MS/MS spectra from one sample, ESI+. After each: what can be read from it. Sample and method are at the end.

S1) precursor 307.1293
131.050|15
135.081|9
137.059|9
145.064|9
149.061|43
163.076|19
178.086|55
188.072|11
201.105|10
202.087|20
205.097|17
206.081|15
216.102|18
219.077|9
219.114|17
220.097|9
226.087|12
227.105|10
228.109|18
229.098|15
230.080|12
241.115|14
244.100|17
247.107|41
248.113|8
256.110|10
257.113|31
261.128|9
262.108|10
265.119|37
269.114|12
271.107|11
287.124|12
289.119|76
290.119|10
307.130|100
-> C15H19N2O5+; most likely C15H18N2O5 as [M+H]+. No structure assigned. (p = 0.79). Eluted at 3.1 min.
Peak assignments: 131.050 C9H7O+; 135.081 C9H11O+; 145.064 C10H9O+; 149.061 C9H9O2+; 163.076 C10H11O2+; 178.086 C10H12NO2+; 202.087 C12H12NO2+; 205.097 C11H13N2O2+; 216.102 C13H14NO2+; 219.077 C11H11N2O3+; 219.114 C12H15N2O2+; 220.097 C12H14NO3+; 226.087 C14H12NO2+; 229.098 C13H13N2O2+; 262.108 C14H16NO4+; 265.119 C13H17N2O4+; 269.114 C12H17N2O5+; 289.119 C15H17N2O4+; 307.130 precursor

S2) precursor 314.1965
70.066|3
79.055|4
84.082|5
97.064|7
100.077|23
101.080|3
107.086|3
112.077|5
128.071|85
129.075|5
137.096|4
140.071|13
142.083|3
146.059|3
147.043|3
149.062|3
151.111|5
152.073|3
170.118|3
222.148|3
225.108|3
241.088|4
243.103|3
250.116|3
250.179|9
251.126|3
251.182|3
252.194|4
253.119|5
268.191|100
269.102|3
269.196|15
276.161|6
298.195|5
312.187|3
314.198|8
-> The ion is C16H28NO5+. (p = 0.98). Eluted at 3.1 min.
Peak assignments: 84.082 C5H10N+; 97.064 C6H9O+; 100.077 C5H10NO+; 112.077 C6H10NO+; 128.071 C6H10NO2+; 140.071 C7H10NO2+; 268.191 C15H26NO3+; 314.198 precursor

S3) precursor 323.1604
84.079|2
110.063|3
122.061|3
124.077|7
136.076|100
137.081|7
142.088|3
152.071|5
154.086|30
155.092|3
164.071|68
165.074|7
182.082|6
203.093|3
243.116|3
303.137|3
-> The ion is C16H23N2O5+. (p = 0.99). Eluted at 2.7 min.
Peak assignments: 124.077 C7H10NO+; 136.076 C8H10NO+; 152.071 C8H10NO2+; 154.086 C8H12NO2+; 164.071 C9H10NO2+; 182.082 C9H12NO3+

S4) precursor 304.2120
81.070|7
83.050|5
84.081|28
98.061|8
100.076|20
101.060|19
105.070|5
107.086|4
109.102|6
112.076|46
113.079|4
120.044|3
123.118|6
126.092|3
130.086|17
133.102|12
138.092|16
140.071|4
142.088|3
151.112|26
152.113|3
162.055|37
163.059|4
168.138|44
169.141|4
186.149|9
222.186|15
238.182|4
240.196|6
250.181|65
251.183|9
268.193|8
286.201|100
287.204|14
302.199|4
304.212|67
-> C15H30NO5+; most likely C15H29NO5 as [M+H]+. No structure assigned. (p = 0.99). Eluted at 3.0 min.
Candidates for C15H29NO5 [M+H]+, with the chance of each: O=C(O)CCCCCCCC(O)CNCCCCC(=O)O (in silico) 0.11; not listed 0.89
Peak assignments: 81.070 C6H9+; 83.050 C5H7O+; 84.081 C5H10N+; 98.061 C5H8NO+; 100.076 C5H10NO+; 101.060 C5H9O2+; 105.070 C8H9+; 107.086 C8H11+; 109.102 C8H13+; 112.076 C6H10NO+; 123.118 C9H15+; 130.086 C6H12NO2+; 133.102 C10H13+; 138.092 C8H12NO+; 151.112 C10H15O+; 168.138 C10H18NO+; 186.149 C10H20NO2+; 222.186 C14H24NO+; 240.196 C14H26NO2+; 250.181 C15H24NO2+; 268.193 C15H26NO3+; 286.201 C15H28NO4+; 304.212 precursor

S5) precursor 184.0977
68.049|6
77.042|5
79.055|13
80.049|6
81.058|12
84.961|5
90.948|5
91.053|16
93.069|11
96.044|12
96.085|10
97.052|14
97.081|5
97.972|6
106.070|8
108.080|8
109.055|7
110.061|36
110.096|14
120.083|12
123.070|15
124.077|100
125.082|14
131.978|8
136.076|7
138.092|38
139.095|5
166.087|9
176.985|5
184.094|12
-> C9H14NO3+; most likely C9H13NO3 as [M+H]+. No structure assigned. (p = 0.94). Eluted at 2.9 min.
Peak assignments: 68.049 C4H6N+; 79.055 C6H7+; 96.044 C5H6NO+; 108.080 C7H10N+; 110.061 C6H8NO+; 110.096 C7H12N+; 124.077 C7H10NO+; 136.076 C8H10NO+; 138.092 C8H12NO+; 166.087 C9H12NO2+

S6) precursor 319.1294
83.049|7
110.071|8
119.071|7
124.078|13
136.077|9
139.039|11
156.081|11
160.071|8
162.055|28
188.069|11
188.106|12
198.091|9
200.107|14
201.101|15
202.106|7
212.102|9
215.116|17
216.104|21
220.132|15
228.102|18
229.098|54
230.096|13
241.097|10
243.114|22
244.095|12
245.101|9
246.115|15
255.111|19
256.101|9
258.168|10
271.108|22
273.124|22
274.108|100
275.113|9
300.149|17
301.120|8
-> The ion is C16H19N2O5+. This ion alone may not settle the call. (p = 0.94). Eluted at 3.0 min.
Peak assignments: 83.049 C5H7O+; 119.071 C5H11O3+; 139.039 C7H7O3+; 156.081 C11H10N+; 162.055 C9H8NO2+; 198.091 C13H12NO+; 200.107 C13H14NO+; 228.102 C14H14NO2+; 229.098 C13H13N2O2+; 230.096 C14H14O3+•; 241.097 C14H13N2O2+; 243.114 C14H15N2O2+; 255.111 C12H17NO5+•; 271.108 C15H15N2O3+; 273.124 C15H17N2O3+; 274.108 C15H16NO4+; 301.120 C16H17N2O4+

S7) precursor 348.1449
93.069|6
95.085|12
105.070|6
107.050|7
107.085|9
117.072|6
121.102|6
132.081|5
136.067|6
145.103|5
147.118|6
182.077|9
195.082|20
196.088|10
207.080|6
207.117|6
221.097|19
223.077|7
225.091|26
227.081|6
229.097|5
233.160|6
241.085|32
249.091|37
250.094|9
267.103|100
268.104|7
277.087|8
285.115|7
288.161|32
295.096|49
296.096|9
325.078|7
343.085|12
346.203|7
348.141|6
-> The ion is C18H22NO6+. (p = 0.94). Eluted at 3.8 min.
Peak assignments: 95.085 C7H11+; 105.070 C8H9+; 107.050 C7H7O+; 107.085 C8H11+; 121.102 C9H13+; 147.118 C11H15+; 195.082 C14H11O+; 207.117 C16H15+; 221.097 C16H13O+; 223.077 C15H11O2+; 225.091 C15H13O2+; 249.091 C17H13O2+; 267.103 C17H15O3+; 277.087 C18H13O3+

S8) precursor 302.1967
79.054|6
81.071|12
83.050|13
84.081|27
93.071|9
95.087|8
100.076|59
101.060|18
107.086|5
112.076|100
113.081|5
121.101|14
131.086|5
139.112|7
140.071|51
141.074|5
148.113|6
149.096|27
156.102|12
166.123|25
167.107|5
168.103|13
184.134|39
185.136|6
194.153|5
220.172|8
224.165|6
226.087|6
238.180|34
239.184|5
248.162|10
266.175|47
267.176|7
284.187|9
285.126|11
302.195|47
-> The ion is C15H28NO5+. (p = 0.92). Eluted at 3.0 min.
Peak assignments: 79.054 C6H7+; 81.071 C6H9+; 83.050 C5H7O+; 84.081 C5H10N+; 93.071 C7H9+; 95.087 C7H11+; 100.076 C5H10NO+; 101.060 C5H9O2+; 107.086 C8H11+; 112.076 C6H10NO+; 121.101 C9H13+; 131.086 C10H11+; 139.112 C9H15O+; 140.071 C7H10NO2+; 148.113 C10H14N+; 149.096 C10H13O+; 156.102 C8H14NO2+; 166.123 C10H16NO+; 167.107 C10H15O2+; 168.103 C9H14NO2+; 184.134 C10H18NO2+; 224.165 C13H22NO2+; 238.180 C14H24NO2+; 266.175 C15H24NO3+; 284.187 C15H26NO4+; 302.195 precursor

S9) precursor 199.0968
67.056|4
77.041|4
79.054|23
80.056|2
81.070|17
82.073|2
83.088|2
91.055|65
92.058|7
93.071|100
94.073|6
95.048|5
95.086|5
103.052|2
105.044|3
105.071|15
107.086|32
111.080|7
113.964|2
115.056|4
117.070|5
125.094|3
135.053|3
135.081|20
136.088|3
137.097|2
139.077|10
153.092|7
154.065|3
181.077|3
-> C10H15O4+; most likely C10H14O4 as [M+H]+. No structure assigned. (p = 0.97). Eluted at 2.9 min.
Peak assignments: 79.054 C6H7+; 81.070 C6H9+; 91.055 C7H7+; 93.071 C7H9+; 95.086 C7H11+; 105.071 C8H9+; 107.086 C8H11+; 111.080 C7H11O+; 115.056 C9H7+; 117.070 C9H9+; 135.081 C9H11O+; 139.077 C8H11O2+; 153.092 C9H13O2+

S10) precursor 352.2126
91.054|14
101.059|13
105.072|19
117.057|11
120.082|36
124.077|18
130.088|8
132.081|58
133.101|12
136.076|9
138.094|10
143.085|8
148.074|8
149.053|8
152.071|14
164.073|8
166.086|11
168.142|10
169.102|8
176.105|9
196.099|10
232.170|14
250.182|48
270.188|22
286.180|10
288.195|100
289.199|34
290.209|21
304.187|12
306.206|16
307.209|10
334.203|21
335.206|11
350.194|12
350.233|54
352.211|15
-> The ion is C19H30NO5+. (p = 0.99). Eluted at 3.7 min.
Peak assignments: 91.054 C7H7+; 101.059 C5H9O2+; 117.057 C8H7N+•; 120.082 C8H10N+; 124.077 C7H10NO+; 132.081 C9H10N+; 133.101 C10H13+; 136.076 C8H10NO+; 152.071 C8H10NO2+; 166.086 C9H12NO2+; 169.102 C13H13+; 232.170 C15H22NO+; 250.182 C15H24NO2+; 286.180 C18H24NO2+; 334.203 C19H28NO4+; 352.211 precursor

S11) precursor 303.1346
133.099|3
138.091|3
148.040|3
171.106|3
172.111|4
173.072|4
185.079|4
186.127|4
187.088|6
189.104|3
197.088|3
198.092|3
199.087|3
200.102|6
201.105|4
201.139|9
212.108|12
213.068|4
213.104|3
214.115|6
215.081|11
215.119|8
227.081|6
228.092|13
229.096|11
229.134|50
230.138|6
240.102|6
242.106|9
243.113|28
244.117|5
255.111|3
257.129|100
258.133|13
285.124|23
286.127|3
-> The ion is C16H19N2O4+. (p = 1.00). Eluted at 3.9 min.
Peak assignments: 173.072 C10H9N2O+; 201.139 C13H17N2+; 212.108 C14H14NO+; 215.119 C13H15N2O+; 227.081 C13H11N2O2+; 229.134 C14H17N2O+; 240.102 C15H14NO2+; 243.113 C14H15N2O2+; 257.129 C15H17N2O2+; 285.124 C16H17N2O3+

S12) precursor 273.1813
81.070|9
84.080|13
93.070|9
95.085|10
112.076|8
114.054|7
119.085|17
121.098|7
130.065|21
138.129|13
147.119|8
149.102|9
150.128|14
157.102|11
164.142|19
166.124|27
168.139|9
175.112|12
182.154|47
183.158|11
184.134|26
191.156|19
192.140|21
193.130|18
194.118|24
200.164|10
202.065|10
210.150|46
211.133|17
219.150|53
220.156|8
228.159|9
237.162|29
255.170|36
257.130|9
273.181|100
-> Ion formula probably C13H25N2O4+. (p = 0.74). Eluted at 2.8 min.
Peak assignments: 81.070 C6H9+; 93.070 C7H9+; 95.085 C7H11+; 112.076 C6H10NO+; 114.054 C5H8NO2+; 121.098 C4H13N2O2+; 130.065 C9H8N+; 138.129 C9H16N+; 150.128 C10H16N+; 157.102 C12H13+; 166.124 C10H16NO+; 168.139 C10H18NO+; 175.112 C12H15O+; 182.154 C11H20NO+; 184.134 C10H18NO2+; 192.140 C12H18NO+; 194.118 C11H16NO2+; 210.150 C12H20NO2+; 211.133 C12H19O3+; 219.150 C13H19N2O+; 255.170 C13H23N2O3+; 273.181 precursor

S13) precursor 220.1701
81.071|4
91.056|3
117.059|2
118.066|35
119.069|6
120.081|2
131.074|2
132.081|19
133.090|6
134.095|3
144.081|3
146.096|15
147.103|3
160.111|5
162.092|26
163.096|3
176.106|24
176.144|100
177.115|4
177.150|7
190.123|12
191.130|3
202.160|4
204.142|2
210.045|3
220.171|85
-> C14H22NO+; most likely C14H21NO as [M+H]+. No structure assigned. (p = 0.96). Eluted at 3.5 min.
Candidates for C14H21NO [M+H]+, with the chance of each: 4-(4-butylphenyl)morpholine, CCCCc1ccc(N2CCOCC2)cc1 0.14; 4-[4-(2-methylpropyl)phenyl]morpholine, CC(C)Cc1ccc(N2CCOCC2)cc1 0.05; 4-[3-(2-methylpropyl)phenyl]morpholine, CC(C)Cc1cccc(N2CCOCC2)c1 0.04; not listed 0.77
Peak assignments: 118.066 C8H8N+; 132.081 C9H10N+; 146.096 C10H12N+; 162.092 C10H12NO+; 176.144 C12H18N+; 190.123 C12H16NO+; 220.171 precursor

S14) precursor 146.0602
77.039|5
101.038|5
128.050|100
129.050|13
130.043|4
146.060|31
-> The ion is C9H8NO+. (p = 1.00). Eluted at 3.0 min.
Peak assignments: 77.039 C6H5+; 101.038 C8H5+; 128.050 C9H6N+; 146.060 precursor

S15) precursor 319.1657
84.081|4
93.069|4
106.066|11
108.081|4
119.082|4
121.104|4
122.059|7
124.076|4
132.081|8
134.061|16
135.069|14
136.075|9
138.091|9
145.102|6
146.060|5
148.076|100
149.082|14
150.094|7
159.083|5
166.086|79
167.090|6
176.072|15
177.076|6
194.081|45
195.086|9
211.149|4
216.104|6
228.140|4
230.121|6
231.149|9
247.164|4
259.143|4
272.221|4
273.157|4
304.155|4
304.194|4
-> The ion is C17H23N2O4+. (p = 0.99). Eluted at 3.9 min.
Peak assignments: 84.081 C5H10N+; 106.066 C7H8N+; 108.081 C7H10N+; 119.082 C4H11N2O2+; 124.076 C7H10NO+; 132.081 C9H10N+; 134.061 C8H8NO+; 135.069 C8H9NO+•; 136.075 C8H10NO+; 138.091 C8H12NO+; 145.102 C11H13+; 146.060 C9H8NO+; 148.076 C9H10NO+; 166.086 C9H12NO2+; 176.072 C10H10NO2+; 194.081 C10H12NO3+; 216.104 C13H14NO2+; 231.149 C14H19N2O+

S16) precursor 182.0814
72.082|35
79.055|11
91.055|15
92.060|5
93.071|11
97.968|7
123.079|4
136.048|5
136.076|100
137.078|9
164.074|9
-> C9H12NO3+; most likely C9H11NO3 as [M+H]+. No structure assigned. (p = 0.97). Eluted at 3.8 min.
Candidates for C9H11NO3 [M+H]+, with the chance of each: 3-Hydroxyphenylalanine, NC(Cc1cccc(O)c1)C(=O)O 0.35; not listed 0.65
Peak assignments: 79.055 C6H7+; 91.055 C7H7+; 93.071 C7H9+; 136.076 C8H10NO+

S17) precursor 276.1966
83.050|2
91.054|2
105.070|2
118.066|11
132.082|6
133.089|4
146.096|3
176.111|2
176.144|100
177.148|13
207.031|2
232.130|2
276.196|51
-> The ion is C17H26NO2+. (p = 0.99). Eluted at 3.9 min.
Peak assignments: 118.066 C8H8N+; 132.082 C9H10N+; 176.144 C12H18N+; 276.196 precursor

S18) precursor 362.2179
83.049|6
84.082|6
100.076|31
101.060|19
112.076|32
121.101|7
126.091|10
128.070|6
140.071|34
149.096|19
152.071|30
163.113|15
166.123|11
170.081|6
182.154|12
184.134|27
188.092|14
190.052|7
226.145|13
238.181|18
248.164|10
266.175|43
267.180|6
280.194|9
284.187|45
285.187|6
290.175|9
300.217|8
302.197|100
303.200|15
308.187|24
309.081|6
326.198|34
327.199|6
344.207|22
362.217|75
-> C17H32NO7+; most likely C17H31NO7 as [M+H]+. No structure assigned. (p = 0.98). Eluted at 3.0 min.
Peak assignments: 83.049 C5H7O+; 84.082 C5H10N+; 100.076 C5H10NO+; 101.060 C5H9O2+; 112.076 C6H10NO+; 121.101 C9H13+; 126.091 C7H12NO+; 140.071 C7H10NO2+; 149.096 C10H13O+; 152.071 C8H10NO2+; 163.113 C11H15O+; 166.123 C10H16NO+; 170.081 C8H12NO3+; 182.154 C11H20NO+; 184.134 C10H18NO2+; 188.092 C8H14NO4+; 226.145 C12H20NO3+; 238.181 C14H24NO2+; 266.175 C15H24NO3+; 284.187 C15H26NO4+; 290.175 C17H24NO3+; 300.217 C16H30NO4+; 302.197 C15H28NO5+; 308.187 C17H26NO4+; 326.198 C17H28NO5+; 344.207 C17H30NO6+; 362.217 precursor

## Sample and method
Source: Ceratotherium simum simum
Mass spectrometer: maXis
Preparation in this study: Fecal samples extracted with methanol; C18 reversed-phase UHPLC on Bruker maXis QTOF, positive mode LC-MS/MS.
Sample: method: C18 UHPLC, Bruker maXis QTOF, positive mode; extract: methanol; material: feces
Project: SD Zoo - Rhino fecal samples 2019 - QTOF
Tags: rhino, transition, fecal metabolome
Repository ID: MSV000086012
